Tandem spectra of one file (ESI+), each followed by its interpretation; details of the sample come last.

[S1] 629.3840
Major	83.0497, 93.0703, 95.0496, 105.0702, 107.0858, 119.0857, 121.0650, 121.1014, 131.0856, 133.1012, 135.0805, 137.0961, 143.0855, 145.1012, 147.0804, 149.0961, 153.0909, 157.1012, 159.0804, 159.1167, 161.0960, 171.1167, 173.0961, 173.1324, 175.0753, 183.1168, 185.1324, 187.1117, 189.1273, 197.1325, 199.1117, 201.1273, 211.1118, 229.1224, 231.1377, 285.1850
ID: Composition C40H53O6+; not identified further. Observed at 10.0 min.
Peak formulas, by exact mass: 285.1850 C19H25O2+; 231.1377 C15H19O2+; 229.1224 C15H17O2+; 211.1118 C15H15O+; 201.1273 C14H17O+; 199.1117 C14H15O+; 197.1325 C15H17+; 189.1273 C13H17O+; 187.1117 C13H15O+; 185.1324 C14H17+; 183.1168 C14H15+; 175.0753 C11H11O2+; 173.1324 C13H17+; 173.0961 C12H13O+; 171.1167 C13H15+; 161.0960 C11H13O+; 159.1167 C12H15+; 159.0804 C11H11O+; 157.1012 C12H13+; 153.0909 C9H13O2+; 147.0804 C10H11O+; 143.0855 C11H11+; 137.0961 C9H13O+; 131.0856 C10H11+; 121.0650 C8H9O+; 119.0857 C9H11+; 107.0858 C8H11+; 105.0702 C8H9+; 95.0496 C6H7O+; 93.0703 C7H9+; 83.0497 C5H7O+

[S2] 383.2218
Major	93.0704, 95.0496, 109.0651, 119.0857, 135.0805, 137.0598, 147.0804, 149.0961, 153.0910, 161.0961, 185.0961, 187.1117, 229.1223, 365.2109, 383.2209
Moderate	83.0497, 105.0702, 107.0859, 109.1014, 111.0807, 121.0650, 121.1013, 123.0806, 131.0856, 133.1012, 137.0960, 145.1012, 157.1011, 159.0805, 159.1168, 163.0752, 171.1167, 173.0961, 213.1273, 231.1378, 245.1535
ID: Composition C24H31O4+; not identified further. Observed at 10.0 min.
Peak formulas, by exact mass: 383.2209 C24H31O4+ (precursor); 365.2109 C24H29O3+ (loss of H2O); 245.1535 C16H21O2+ (loss of C8H10O2); 231.1378 C15H19O2+ (loss of C9H12O2); 229.1223 C15H17O2+ (loss of C9H14O2); 213.1273 C15H17O+ (loss of C9H14O3); 187.1117 C13H15O+ (loss of C11H16O3); 185.0961 C13H13O+ (loss of C11H18O3); 173.0961 C12H13O+; 171.1167 C13H15+; 163.0752 C10H11O2+; 161.0961 C11H13O+; 159.1168 C12H15+; 159.0805 C11H11O+; 157.1011 C12H13+; 153.0910 C9H13O2+; 147.0804 C10H11O+; 137.0960 C9H13O+; 137.0598 C8H9O2+; 131.0856 C10H11+; 121.0650 C8H9O+; 119.0857 C9H11+; 111.0807 C7H11O+; 109.1014 C8H13+; 109.0651 C7H9O+; 107.0859 C8H11+; 105.0702 C8H9+; 95.0496 C6H7O+; 93.0704 C7H9+; 83.0497 C5H7O+

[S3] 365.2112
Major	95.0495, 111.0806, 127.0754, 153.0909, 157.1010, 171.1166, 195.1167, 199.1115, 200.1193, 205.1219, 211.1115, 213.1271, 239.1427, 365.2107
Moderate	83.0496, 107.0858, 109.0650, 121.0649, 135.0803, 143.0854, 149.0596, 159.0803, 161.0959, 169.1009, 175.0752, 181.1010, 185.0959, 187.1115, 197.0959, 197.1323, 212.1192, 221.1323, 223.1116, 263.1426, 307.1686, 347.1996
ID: Composition C24H29O3+; not identified further. Observed at 10.1 min.
Peak formulas, by exact mass: 365.2107 C24H29O3+ (precursor); 307.1686 C21H23O2+ (loss of C3H6O); 263.1426 C19H19O+ (loss of C5H10O2); 239.1427 C17H19O+ (loss of C7H10O2); 223.1116 C16H15O+ (loss of C8H14O2); 221.1323 C17H17+ (loss of C7H12O3); 213.1271 C15H17O+ (loss of C9H12O2); 212.1192 C15H16O+•; 211.1115 C15H15O+ (loss of C9H14O2); 205.1219 C13H17O2+ (loss of C11H12O); 200.1193 C14H16O+•; 199.1115 C14H15O+ (loss of C10H14O2); 197.1323 C15H17+ (loss of C9H12O3); 197.0959 C14H13O+ (loss of C10H16O2); 195.1167 C15H15+ (loss of C9H14O3); 187.1115 C13H15O+ (loss of C11H14O2); 185.0959 C13H13O+ (loss of C11H16O2); 181.1010 C14H13+ (loss of C10H16O3); 175.0752 C11H11O2+ (loss of C13H18O); 171.1166 C13H15+ (loss of C11H14O3); 169.1009 C13H13+ (loss of C11H16O3); 161.0959 C11H13O+; 159.0803 C11H11O+; 157.1010 C12H13+; 153.0909 C9H13O2+; 149.0596 C9H9O2+; 143.0854 C11H11+; 127.0754 C7H11O2+; 121.0649 C8H9O+; 111.0806 C7H11O+; 109.0650 C7H9O+; 107.0858 C8H11+; 95.0495 C6H7O+; 83.0496 C5H7O+

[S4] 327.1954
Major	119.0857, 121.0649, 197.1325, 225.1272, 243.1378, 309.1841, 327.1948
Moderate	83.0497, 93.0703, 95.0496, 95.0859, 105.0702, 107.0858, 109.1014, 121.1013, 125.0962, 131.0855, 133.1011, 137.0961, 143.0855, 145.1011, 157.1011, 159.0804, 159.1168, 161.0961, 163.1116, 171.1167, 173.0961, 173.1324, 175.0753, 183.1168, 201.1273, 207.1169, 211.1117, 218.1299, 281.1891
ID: Composition C21H27O3+; not identified further. Observed at 10.1 min.
Peak formulas, by exact mass: 327.1948 C21H27O3+ (precursor); 243.1378 C16H19O2+ (loss of C5H8O); 225.1272 C16H17O+ (loss of C5H10O2); 218.1299 C14H18O2+•; 211.1117 C15H15O+ (loss of C6H12O2); 207.1169 C16H15+ (loss of C5H12O3); 201.1273 C14H17O+ (loss of C7H10O2); 197.1325 C15H17+ (loss of C6H10O3); 183.1168 C14H15+ (loss of C7H12O3); 175.0753 C11H11O2+ (loss of C10H16O); 173.1324 C13H17+ (loss of C8H10O3); 173.0961 C12H13O+ (loss of C9H14O2); 171.1167 C13H15+ (loss of C8H12O3); 163.1116 C11H15O+ (loss of C10H12O2); 161.0961 C11H13O+ (loss of C10H14O2); 159.1168 C12H15+ (loss of C9H12O3); 159.0804 C11H11O+ (loss of C10H16O2); 157.1011 C12H13+ (loss of C9H14O3); 143.0855 C11H11+ (loss of C10H16O3); 137.0961 C9H13O+ (loss of C12H14O2); 131.0855 C10H11+ (loss of C11H16O3); 125.0962 C8H13O+; 121.0649 C8H9O+; 119.0857 C9H11+; 109.1014 C8H13+; 107.0858 C8H11+; 105.0702 C8H9+; 95.0859 C7H11+; 95.0496 C6H7O+; 93.0703 C7H9+; 83.0497 C5H7O+

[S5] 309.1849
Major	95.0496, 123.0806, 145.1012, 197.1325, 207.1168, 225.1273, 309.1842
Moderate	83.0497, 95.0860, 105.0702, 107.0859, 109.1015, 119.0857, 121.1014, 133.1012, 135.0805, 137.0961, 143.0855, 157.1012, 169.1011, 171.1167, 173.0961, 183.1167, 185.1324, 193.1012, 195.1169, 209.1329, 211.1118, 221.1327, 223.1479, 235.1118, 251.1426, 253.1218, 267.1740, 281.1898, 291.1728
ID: Composition C21H25O2+; not identified further. Observed at 10.1 min.
Peak formulas, by exact mass: 309.1842 C21H25O2+ (precursor); 281.1898 C20H25O+ (loss of CO); 267.1740 C19H23O+ (loss of C2H2O); 253.1218 C17H17O2+ (loss of C4H8); 251.1426 C18H19O+ (loss of C3H6O); 235.1118 C17H15O+ (loss of C4H10O); 225.1273 C16H17O+ (loss of C5H8O); 223.1479 C17H19+ (loss of C4H6O2); 221.1327 C17H17+ (loss of C4H8O2); 211.1118 C15H15O+ (loss of C6H10O); 209.1329 C16H17+ (loss of C5H8O2); 207.1168 C16H15+ (loss of C5H10O2); 197.1325 C15H17+ (loss of C6H8O2); 195.1169 C15H15+ (loss of C6H10O2); 193.1012 C15H13+ (loss of C6H12O2); 185.1324 C14H17+ (loss of C7H8O2); 183.1167 C14H15+ (loss of C7H10O2); 173.0961 C12H13O+ (loss of C9H12O); 171.1167 C13H15+ (loss of C8H10O2); 169.1011 C13H13+ (loss of C8H12O2); 157.1012 C12H13+ (loss of C9H12O2); 143.0855 C11H11+ (loss of C10H14O2); 137.0961 C9H13O+ (loss of C12H12O); 119.0857 C9H11+ (loss of C12H14O2); 109.1015 C8H13+; 107.0859 C8H11+; 105.0702 C8H9+; 95.0860 C7H11+; 95.0496 C6H7O+; 83.0497 C5H7O+

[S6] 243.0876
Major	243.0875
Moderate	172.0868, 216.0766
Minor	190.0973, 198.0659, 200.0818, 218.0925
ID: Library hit: lumichrome; C12H10N4O2; [M+H]+; Cc1cc2nc3[nH]c(=O)[nH]c(=O)c3nc2cc1C. Stereochemistry is not determined. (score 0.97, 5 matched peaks). Observed at 10.1 min.
Peak formulas, by exact mass: 243.0875 C12H11N4O2+ (precursor); 216.0766 C11H10N3O2+ (loss of HCN); 200.0818 C11H10N3O+ (loss of HNCO); 198.0659 C11H8N3O+ (loss of CH3NO); 172.0868 C10H10N3+ (loss of C2HNO2)

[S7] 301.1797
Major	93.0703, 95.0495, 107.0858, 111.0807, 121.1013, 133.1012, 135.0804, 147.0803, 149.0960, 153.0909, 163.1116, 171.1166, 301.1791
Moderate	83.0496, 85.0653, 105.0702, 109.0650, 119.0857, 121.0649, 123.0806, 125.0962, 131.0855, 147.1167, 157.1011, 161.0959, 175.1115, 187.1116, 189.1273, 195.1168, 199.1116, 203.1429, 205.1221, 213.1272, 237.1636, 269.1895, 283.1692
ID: Composition C19H25O3+; not identified further. Observed at 10.1 min.
Peak formulas, by exact mass: 301.1791 C19H25O3+ (precursor); 283.1692 C19H23O2+ (loss of H2O); 237.1636 C18H21+ (loss of CH2O2 + H2O); 213.1272 C15H17O+ (loss of C4H8O2); 205.1221 C13H17O2+ (loss of C6H8O); 203.1429 C14H19O+ (loss of C5H6O2); 199.1116 C14H15O+ (loss of C5H10O2); 195.1168 C15H15+ (loss of C4H10O3); 189.1273 C13H17O+ (loss of C6H8O2); 187.1116 C13H15O+ (loss of C6H10O2); 175.1115 C12H15O+ (loss of C7H10O2); 171.1166 C13H15+ (loss of C6H10O3); 163.1116 C11H15O+ (loss of C8H10O2); 161.0959 C11H13O+ (loss of C8H12O2); 157.1011 C12H13+ (loss of C7H12O3); 153.0909 C9H13O2+ (loss of C10H12O); 147.1167 C11H15+ (loss of C8H10O3); 147.0803 C10H11O+ (loss of C9H14O2); 131.0855 C10H11+ (loss of C9H14O3); 125.0962 C8H13O+ (loss of C11H12O2); 121.0649 C8H9O+ (loss of C11H16O2); 119.0857 C9H11+ (loss of C10H14O3); 111.0807 C7H11O+ (loss of C12H14O2); 109.0650 C7H9O+ (loss of C12H16O2); 107.0858 C8H11+ (loss of C11H14O3); 105.0702 C8H9+ (loss of C11H16O3); 95.0495 C6H7O+; 93.0703 C7H9+; 85.0653 C5H9O+; 83.0496 C5H7O+

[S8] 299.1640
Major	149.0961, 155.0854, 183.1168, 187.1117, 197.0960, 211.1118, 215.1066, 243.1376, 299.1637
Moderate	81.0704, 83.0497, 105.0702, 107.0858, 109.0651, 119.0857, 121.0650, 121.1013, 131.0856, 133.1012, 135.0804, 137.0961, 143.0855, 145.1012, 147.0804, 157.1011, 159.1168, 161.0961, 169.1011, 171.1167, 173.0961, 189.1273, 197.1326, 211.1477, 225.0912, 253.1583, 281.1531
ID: Composition C19H23O3+; not identified further. Observed at 10.1 min.
Peak formulas, by exact mass: 299.1637 C19H23O3+ (precursor); 281.1531 C19H21O2+ (loss of H2O); 253.1583 C18H21O+ (loss of CH2O2); 243.1376 C16H19O2+ (loss of C3H4O); 225.0912 C15H13O2+ (loss of C4H10O); 215.1066 C14H15O2+ (loss of C5H8O); 211.1477 C16H19+ (loss of C3H4O3); 211.1118 C15H15O+ (loss of C4H8O2); 197.1326 C15H17+ (loss of C4H6O3); 197.0960 C14H13O+ (loss of C5H10O2); 189.1273 C13H17O+ (loss of C6H6O2); 187.1117 C13H15O+ (loss of C6H8O2); 183.1168 C14H15+ (loss of C5H8O3); 173.0961 C12H13O+ (loss of C7H10O2); 171.1167 C13H15+ (loss of C6H8O3); 169.1011 C13H13+ (loss of C6H10O3); 161.0961 C11H13O+ (loss of C8H10O2); 159.1168 C12H15+ (loss of C7H8O3); 157.1011 C12H13+ (loss of C7H10O3); 155.0854 C12H11+ (loss of C7H12O3); 147.0804 C10H11O+ (loss of C9H12O2); 143.0855 C11H11+ (loss of C8H12O3); 137.0961 C9H13O+ (loss of C10H10O2); 131.0856 C10H11+ (loss of C9H12O3); 121.0650 C8H9O+ (loss of C11H14O2); 119.0857 C9H11+ (loss of C10H12O3); 109.0651 C7H9O+ (loss of C12H14O2); 107.0858 C8H11+ (loss of C11H12O3); 105.0702 C8H9+ (loss of C11H14O3); 83.0497 C5H7O+; 81.0704 C6H9+

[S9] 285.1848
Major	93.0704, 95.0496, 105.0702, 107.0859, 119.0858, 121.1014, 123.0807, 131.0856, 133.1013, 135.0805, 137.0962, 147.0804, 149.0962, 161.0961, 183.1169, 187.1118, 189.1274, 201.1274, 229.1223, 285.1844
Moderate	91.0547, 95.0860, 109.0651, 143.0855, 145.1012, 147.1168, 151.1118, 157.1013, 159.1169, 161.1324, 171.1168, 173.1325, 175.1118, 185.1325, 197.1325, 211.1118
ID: Composition C19H25O2+; not identified further. Observed at 10.1 min.
Peak formulas, by exact mass: 285.1844 C19H25O2+ (precursor); 229.1223 C15H17O2+ (loss of C4H8); 211.1118 C15H15O+ (loss of C4H10O); 201.1274 C14H17O+ (loss of C5H8O); 197.1325 C15H17+ (loss of C4H8O2); 189.1274 C13H17O+ (loss of C6H8O); 187.1118 C13H15O+ (loss of C6H10O); 185.1325 C14H17+ (loss of C5H8O2); 183.1169 C14H15+ (loss of C5H10O2); 175.1118 C12H15O+ (loss of C7H10O); 173.1325 C13H17+ (loss of C6H8O2); 171.1168 C13H15+ (loss of C6H10O2); 161.1324 C12H17+ (loss of C7H8O2); 161.0961 C11H13O+ (loss of C8H12O); 159.1169 C12H15+ (loss of C7H10O2); 157.1013 C12H13+ (loss of C7H12O2); 151.1118 C10H15O+ (loss of C9H10O); 147.1168 C11H15+ (loss of C8H10O2); 147.0804 C10H11O+ (loss of C9H14O); 143.0855 C11H11+ (loss of C8H14O2); 137.0962 C9H13O+ (loss of C10H12O); 131.0856 C10H11+ (loss of C9H14O2); 119.0858 C9H11+ (loss of C10H14O2); 109.0651 C7H9O+ (loss of C12H16O); 107.0859 C8H11+ (loss of C11H14O2); 105.0702 C8H9+ (loss of C11H16O2); 95.0860 C7H11+ (loss of C12H14O2); 95.0496 C6H7O+ (loss of C13H18O); 93.0704 C7H9+ (loss of C12H16O2); 91.0547 C7H7+ (loss of C12H18O2)

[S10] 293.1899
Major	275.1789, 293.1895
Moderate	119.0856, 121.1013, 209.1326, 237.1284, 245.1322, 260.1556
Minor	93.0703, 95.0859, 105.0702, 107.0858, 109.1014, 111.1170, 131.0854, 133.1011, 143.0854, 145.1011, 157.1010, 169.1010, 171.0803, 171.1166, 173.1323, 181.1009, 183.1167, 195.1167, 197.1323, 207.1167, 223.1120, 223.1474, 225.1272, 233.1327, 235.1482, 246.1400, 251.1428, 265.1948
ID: Composition C21H25O+; not identified further. Observed at 10.1 min.
Peak formulas, by exact mass: 293.1895 C21H25O+ (precursor); 275.1789 C21H23+ (loss of H2O); 265.1948 C20H25+ (loss of CO); 260.1556 C20H20+•; 251.1428 C18H19O+ (loss of C3H6); 246.1400 C19H18+•; 245.1322 C19H17+ (loss of C2H8O); 237.1284 C17H17O+ (loss of C4H8); 235.1482 C18H19+ (loss of C3H6O); 233.1327 C18H17+ (loss of C3H8O); 225.1272 C16H17O+ (loss of C5H8); 223.1474 C17H19+ (loss of C4H6O); 223.1120 C16H15O+ (loss of C5H10); 209.1326 C16H17+ (loss of C5H8O); 207.1167 C16H15+ (loss of C5H10O); 197.1323 C15H17+ (loss of C6H8O); 195.1167 C15H15+ (loss of C6H10O); 183.1167 C14H15+ (loss of C7H10O); 181.1009 C14H13+ (loss of C7H12O); 173.1323 C13H17+ (loss of C8H8O); 171.1166 C13H15+ (loss of C8H10O); 171.0803 C12H11O+ (loss of C9H14); 169.1010 C13H13+ (loss of C8H12O); 157.1010 C12H13+ (loss of C9H12O); 143.0854 C11H11+ (loss of C10H14O); 131.0854 C10H11+ (loss of C11H14O); 119.0856 C9H11+ (loss of C12H14O); 111.1170 C8H15+ (loss of C13H10O); 109.1014 C8H13+ (loss of C13H12O); 107.0858 C8H11+ (loss of C13H14O); 105.0702 C8H9+ (loss of C13H16O); 95.0859 C7H11+ (loss of C14H14O); 93.0703 C7H9+

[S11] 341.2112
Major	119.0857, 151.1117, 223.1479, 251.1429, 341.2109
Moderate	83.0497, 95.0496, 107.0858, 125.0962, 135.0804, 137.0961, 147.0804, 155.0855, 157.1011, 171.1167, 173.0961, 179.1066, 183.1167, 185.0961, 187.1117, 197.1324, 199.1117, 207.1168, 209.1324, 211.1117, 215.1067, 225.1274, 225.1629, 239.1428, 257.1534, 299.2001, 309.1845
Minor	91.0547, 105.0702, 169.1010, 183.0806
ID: Composition C22H29O3+; not identified further. Observed at 10.1 min.
Peak formulas, by exact mass: 341.2109 C22H29O3+ (precursor); 309.1845 C21H25O2+ (loss of CH4O); 299.2001 C20H27O2+ (loss of C2H2O); 257.1534 C17H21O2+ (loss of C5H8O); 251.1429 C18H19O+ (loss of C4H10O2); 239.1428 C17H19O+ (loss of C5H10O2); 225.1274 C16H17O+ (loss of C6H12O2); 223.1479 C17H19+ (loss of C5H10O3); 215.1067 C14H15O2+ (loss of C8H14O); 211.1117 C15H15O+ (loss of C7H14O2); 209.1324 C16H17+ (loss of C6H12O3); 207.1168 C16H15+ (loss of C6H14O3); 199.1117 C14H15O+ (loss of C8H14O2); 197.1324 C15H17+ (loss of C7H12O3); 187.1117 C13H15O+ (loss of C9H14O2); 185.0961 C13H13O+ (loss of C9H16O2); 183.1167 C14H15+ (loss of C8H14O3); 183.0806 C13H11O+ (loss of C9H18O2); 179.1066 C11H15O2+ (loss of C11H14O); 173.0961 C12H13O+ (loss of C10H16O2); 171.1167 C13H15+ (loss of C9H14O3); 169.1010 C13H13+ (loss of C9H16O3); 157.1011 C12H13+ (loss of C10H16O3); 155.0855 C12H11+ (loss of C10H18O3); 151.1117 C10H15O+ (loss of C12H14O2); 147.0804 C10H11O+ (loss of C12H18O2); 137.0961 C9H13O+; 125.0962 C8H13O+; 119.0857 C9H11+; 107.0858 C8H11+; 105.0702 C8H9+; 95.0496 C6H7O+; 91.0547 C7H7+; 83.0497 C5H7O+

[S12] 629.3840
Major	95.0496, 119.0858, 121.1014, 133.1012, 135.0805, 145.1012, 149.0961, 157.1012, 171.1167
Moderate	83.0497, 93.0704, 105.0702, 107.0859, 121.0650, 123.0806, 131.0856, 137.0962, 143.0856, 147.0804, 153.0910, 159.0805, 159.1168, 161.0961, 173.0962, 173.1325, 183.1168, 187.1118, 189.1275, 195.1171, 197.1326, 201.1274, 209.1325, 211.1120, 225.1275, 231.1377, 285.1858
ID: Composition C40H53O6+; not identified further. Observed at 10.1 min.
Peak formulas, by exact mass: 285.1858 C19H25O2+; 231.1377 C15H19O2+; 225.1275 C16H17O+; 211.1120 C15H15O+; 209.1325 C16H17+; 201.1274 C14H17O+; 197.1326 C15H17+; 195.1171 C15H15+; 189.1275 C13H17O+; 187.1118 C13H15O+; 183.1168 C14H15+; 173.1325 C13H17+; 173.0962 C12H13O+; 171.1167 C13H15+; 161.0961 C11H13O+; 159.1168 C12H15+; 159.0805 C11H11O+; 157.1012 C12H13+; 153.0910 C9H13O2+; 147.0804 C10H11O+; 143.0856 C11H11+; 137.0962 C9H13O+; 131.0856 C10H11+; 121.0650 C8H9O+; 119.0858 C9H11+; 107.0859 C8H11+; 105.0702 C8H9+; 95.0496 C6H7O+; 93.0704 C7H9+; 83.0497 C5H7O+

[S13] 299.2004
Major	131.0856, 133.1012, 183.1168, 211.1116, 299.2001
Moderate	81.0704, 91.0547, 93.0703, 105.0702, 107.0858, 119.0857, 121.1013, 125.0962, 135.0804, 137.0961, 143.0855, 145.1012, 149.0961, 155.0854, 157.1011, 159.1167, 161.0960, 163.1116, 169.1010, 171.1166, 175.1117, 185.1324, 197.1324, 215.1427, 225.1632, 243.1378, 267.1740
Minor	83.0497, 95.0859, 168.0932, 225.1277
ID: Composition C20H27O2+; not identified further. Observed at 10.1 min.
Peak formulas, by exact mass: 299.2001 C20H27O2+ (precursor); 267.1740 C19H23O+ (loss of CH4O); 243.1378 C16H19O2+ (loss of C4H8); 225.1632 C17H21+ (loss of C3H6O2); 225.1277 C16H17O+ (loss of C4H10O); 215.1427 C15H19O+ (loss of C5H8O); 211.1116 C15H15O+ (loss of C5H12O); 197.1324 C15H17+ (loss of C5H10O2); 185.1324 C14H17+ (loss of C6H10O2); 183.1168 C14H15+ (loss of C6H12O2); 175.1117 C12H15O+ (loss of C8H12O); 171.1166 C13H15+ (loss of C7H12O2); 169.1010 C13H13+ (loss of C7H14O2); 163.1116 C11H15O+ (loss of C9H12O); 161.0960 C11H13O+ (loss of C9H14O); 159.1167 C12H15+ (loss of C8H12O2); 157.1011 C12H13+ (loss of C8H14O2); 155.0854 C12H11+ (loss of C8H16O2); 143.0855 C11H11+ (loss of C9H16O2); 137.0961 C9H13O+ (loss of C11H14O); 131.0856 C10H11+ (loss of C10H16O2); 125.0962 C8H13O+ (loss of C12H14O); 119.0857 C9H11+ (loss of C11H16O2); 107.0858 C8H11+ (loss of C12H16O2); 105.0702 C8H9+ (loss of C12H18O2); 95.0859 C7H11+; 93.0703 C7H9+; 91.0547 C7H7+; 83.0497 C5H7O+; 81.0704 C6H9+

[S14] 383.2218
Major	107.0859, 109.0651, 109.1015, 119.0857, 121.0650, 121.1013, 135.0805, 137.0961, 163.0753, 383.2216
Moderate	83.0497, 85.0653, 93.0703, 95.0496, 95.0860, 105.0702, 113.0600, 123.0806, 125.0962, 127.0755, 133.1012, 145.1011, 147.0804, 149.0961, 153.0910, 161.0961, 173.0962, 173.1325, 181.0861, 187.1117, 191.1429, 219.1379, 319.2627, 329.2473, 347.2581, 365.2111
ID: Composition C24H31O4+; not identified further. Observed at 10.1 min.
Peak formulas, by exact mass: 383.2216 C24H31O4+ (precursor); 365.2111 C24H29O3+ (loss of H2O); 219.1379 C14H19O2+ (loss of C10H12O2); 191.1429 C13H19O+ (loss of C11H12O3); 187.1117 C13H15O+ (loss of C11H16O3); 181.0861 C10H13O3+; 173.1325 C13H17+; 173.0962 C12H13O+; 163.0753 C10H11O2+; 161.0961 C11H13O+; 153.0910 C9H13O2+; 147.0804 C10H11O+; 137.0961 C9H13O+; 127.0755 C7H11O2+; 125.0962 C8H13O+; 121.0650 C8H9O+; 119.0857 C9H11+; 113.0600 C6H9O2+; 109.1015 C8H13+; 109.0651 C7H9O+; 107.0859 C8H11+; 105.0702 C8H9+; 95.0860 C7H11+; 95.0496 C6H7O+; 93.0703 C7H9+; 85.0653 C5H9O+; 83.0497 C5H7O+

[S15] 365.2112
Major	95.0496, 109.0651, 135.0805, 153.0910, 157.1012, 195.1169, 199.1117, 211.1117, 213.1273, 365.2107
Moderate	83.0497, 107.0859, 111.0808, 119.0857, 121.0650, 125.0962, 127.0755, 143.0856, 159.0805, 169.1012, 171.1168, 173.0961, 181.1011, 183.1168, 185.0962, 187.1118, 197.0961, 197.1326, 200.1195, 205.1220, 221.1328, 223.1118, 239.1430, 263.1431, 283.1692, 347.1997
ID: Composition C24H29O3+; not identified further. Observed at 10.2 min.
Peak formulas, by exact mass: 365.2107 C24H29O3+ (precursor); 283.1692 C19H23O2+ (loss of C5H6O); 263.1431 C19H19O+ (loss of C5H10O2); 239.1430 C17H19O+ (loss of C7H10O2); 223.1118 C16H15O+ (loss of C8H14O2); 221.1328 C17H17+ (loss of C7H12O3); 213.1273 C15H17O+ (loss of C9H12O2); 211.1117 C15H15O+ (loss of C9H14O2); 205.1220 C13H17O2+ (loss of C11H12O); 200.1195 C14H16O+•; 199.1117 C14H15O+ (loss of C10H14O2); 197.1326 C15H17+ (loss of C9H12O3); 197.0961 C14H13O+ (loss of C10H16O2); 195.1169 C15H15+ (loss of C9H14O3); 187.1118 C13H15O+ (loss of C11H14O2); 185.0962 C13H13O+ (loss of C11H16O2); 183.1168 C14H15+ (loss of C10H14O3); 181.1011 C14H13+ (loss of C10H16O3); 173.0961 C12H13O+ (loss of C12H16O2); 171.1168 C13H15+ (loss of C11H14O3); 169.1012 C13H13+ (loss of C11H16O3); 159.0805 C11H11O+; 157.1012 C12H13+; 153.0910 C9H13O2+; 143.0856 C11H11+; 127.0755 C7H11O2+; 125.0962 C8H13O+; 121.0650 C8H9O+; 119.0857 C9H11+; 111.0808 C7H11O+; 109.0651 C7H9O+; 107.0859 C8H11+; 95.0496 C6H7O+; 83.0497 C5H7O+

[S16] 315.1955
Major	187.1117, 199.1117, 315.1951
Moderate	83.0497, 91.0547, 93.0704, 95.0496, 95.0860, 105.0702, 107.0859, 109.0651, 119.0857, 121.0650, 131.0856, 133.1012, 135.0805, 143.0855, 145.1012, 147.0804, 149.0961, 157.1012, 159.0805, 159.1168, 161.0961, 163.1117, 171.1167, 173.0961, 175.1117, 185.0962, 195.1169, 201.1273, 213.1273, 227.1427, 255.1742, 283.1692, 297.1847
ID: C20H27O3+; most likely C20H26O3 as [M+H]+. No structure assigned. Observed at 10.2 min.
Peak formulas, by exact mass: 315.1951 C20H27O3+ (precursor); 297.1847 C20H25O2+ (loss of H2O); 283.1692 C19H23O2+ (loss of CH4O); 255.1742 C18H23O+ (loss of C2H4O2); 227.1427 C16H19O+ (loss of C4H8O2); 213.1273 C15H17O+ (loss of C5H10O2); 201.1273 C14H17O+ (loss of C6H10O2); 199.1117 C14H15O+ (loss of C6H12O2); 195.1169 C15H15+ (loss of C5H12O3); 187.1117 C13H15O+ (loss of C7H12O2); 185.0962 C13H13O+ (loss of C7H14O2); 175.1117 C12H15O+ (loss of C8H12O2); 173.0961 C12H13O+ (loss of C8H14O2); 171.1167 C13H15+ (loss of C7H12O3); 163.1117 C11H15O+ (loss of C9H12O2); 161.0961 C11H13O+ (loss of C9H14O2); 159.1168 C12H15+ (loss of C8H12O3); 159.0805 C11H11O+ (loss of C9H16O2); 157.1012 C12H13+ (loss of C8H14O3); 147.0804 C10H11O+ (loss of C10H16O2); 143.0855 C11H11+ (loss of C9H16O3); 131.0856 C10H11+ (loss of C10H16O3); 121.0650 C8H9O+ (loss of C12H18O2); 119.0857 C9H11+ (loss of C11H16O3); 109.0651 C7H9O+; 107.0859 C8H11+; 105.0702 C8H9+; 95.0860 C7H11+; 95.0496 C6H7O+; 93.0704 C7H9+; 91.0547 C7H7+; 83.0497 C5H7O+
Possible structures for C20H26O3 [M+H]+ (probability): COC(=O)C=C(C)C=CC=C(C)C=CC1=C(C)C(=O)CCC1C: 0.30; COC(=O)C12CCc3ccoc3C1CCC1(C)C(C)=CCCC12: 0.11; 4-Oxoretinoic acid, CC(C=CC1=C(C)C(=O)CCC1(C)C)=CC=CC(C)=CC(=O)O: 0.08; 12-Oxograndiflorenic acid, C=C1CC23CCC4C(C)(C(=O)O)CCCC4(C)C2=CC(=O)C1C3: 0.03; none of these: 0.48

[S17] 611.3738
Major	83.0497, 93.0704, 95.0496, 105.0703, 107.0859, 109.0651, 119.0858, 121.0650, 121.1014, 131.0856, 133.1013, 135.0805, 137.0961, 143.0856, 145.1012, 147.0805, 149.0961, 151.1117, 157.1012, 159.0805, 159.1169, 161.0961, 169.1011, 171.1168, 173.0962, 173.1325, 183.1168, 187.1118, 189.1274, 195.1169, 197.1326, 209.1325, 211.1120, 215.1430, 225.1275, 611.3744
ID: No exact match. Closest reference: Astaxanthin, CC(C=CC=C(C)C=CC1C(C)C(=O)C(=O)CC1(C)C)=CC=CC=C(C)C=CC=C(C)C=CC1C(C)C(=O)C(=O)CC1(C)C ([M+H]+ 597.3938), shifted by +13.9793 (+O -H2). So [M+H]+ of C40H50O5. Treat the relationship as a lead only. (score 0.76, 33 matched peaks). Observed at 10.2 min.
Peak formulas, by exact mass: 611.3744 C40H51O5+ (precursor); 225.1275 C16H17O+; 211.1120 C15H15O+; 209.1325 C16H17+; 197.1326 C15H17+; 195.1169 C15H15+; 189.1274 C13H17O+; 187.1118 C13H15O+; 183.1168 C14H15+; 173.1325 C13H17+; 173.0962 C12H13O+; 171.1168 C13H15+; 169.1011 C13H13+; 161.0961 C11H13O+; 159.1169 C12H15+; 159.0805 C11H11O+; 157.1012 C12H13+; 147.0805 C10H11O+; 143.0856 C11H11+; 137.0961 C9H13O+; 131.0856 C10H11+; 121.0650 C8H9O+; 119.0858 C9H11+; 109.0651 C7H9O+; 107.0859 C8H11+; 105.0703 C8H9+; 95.0496 C6H7O+; 93.0704 C7H9+; 83.0497 C5H7O+

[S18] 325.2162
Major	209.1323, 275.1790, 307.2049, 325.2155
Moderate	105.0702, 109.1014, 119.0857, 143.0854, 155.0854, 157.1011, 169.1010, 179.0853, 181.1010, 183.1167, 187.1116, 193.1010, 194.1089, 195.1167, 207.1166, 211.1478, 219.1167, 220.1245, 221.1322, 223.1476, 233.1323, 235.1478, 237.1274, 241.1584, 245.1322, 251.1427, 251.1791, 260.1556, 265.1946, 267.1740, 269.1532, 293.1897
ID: Composition C22H29O2+; not identified further. Observed at 10.2 min.
Peak formulas, by exact mass: 325.2155 C22H29O2+ (precursor); 293.1897 C21H25O+ (loss of CH4O); 275.1790 C21H23+ (loss of CH6O2); 269.1532 C18H21O2+ (loss of C4H8); 267.1740 C19H23O+ (loss of C3H6O); 265.1946 C20H25+ (loss of C2H4O2); 260.1556 C20H20+•; 251.1791 C19H23+ (loss of C3H6O2); 251.1427 C18H19O+ (loss of C4H10O); 245.1322 C19H17+ (loss of C3H12O2); 241.1584 C17H21O+ (loss of C5H8O); 237.1274 C17H17O+ (loss of C5H12O); 235.1478 C18H19+ (loss of C4H10O2); 223.1476 C17H19+ (loss of C5H10O2); 221.1322 C17H17+ (loss of C5H12O2); 220.1245 C17H16+•; 211.1478 C16H19+ (loss of C6H10O2); 209.1323 C16H17+ (loss of C6H12O2); 207.1166 C16H15+ (loss of C6H14O2); 195.1167 C15H15+ (loss of C7H14O2); 194.1089 C15H14+•; 193.1010 C15H13+ (loss of C7H16O2); 187.1116 C13H15O+ (loss of C9H14O); 183.1167 C14H15+ (loss of C8H14O2); 181.1010 C14H13+ (loss of C8H16O2); 179.0853 C14H11+ (loss of C8H18O2); 169.1010 C13H13+ (loss of C9H16O2); 157.1011 C12H13+ (loss of C10H16O2); 155.0854 C12H11+ (loss of C10H18O2); 143.0854 C11H11+ (loss of C11H18O2); 119.0857 C9H11+; 109.1014 C8H13+; 105.0702 C8H9+

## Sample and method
Organism listed for the study: Bacillariophyta
Acquired on: Q Exactive
Preparation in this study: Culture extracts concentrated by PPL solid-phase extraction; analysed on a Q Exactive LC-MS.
Sample: extract: PPL solid-phase extraction
Project: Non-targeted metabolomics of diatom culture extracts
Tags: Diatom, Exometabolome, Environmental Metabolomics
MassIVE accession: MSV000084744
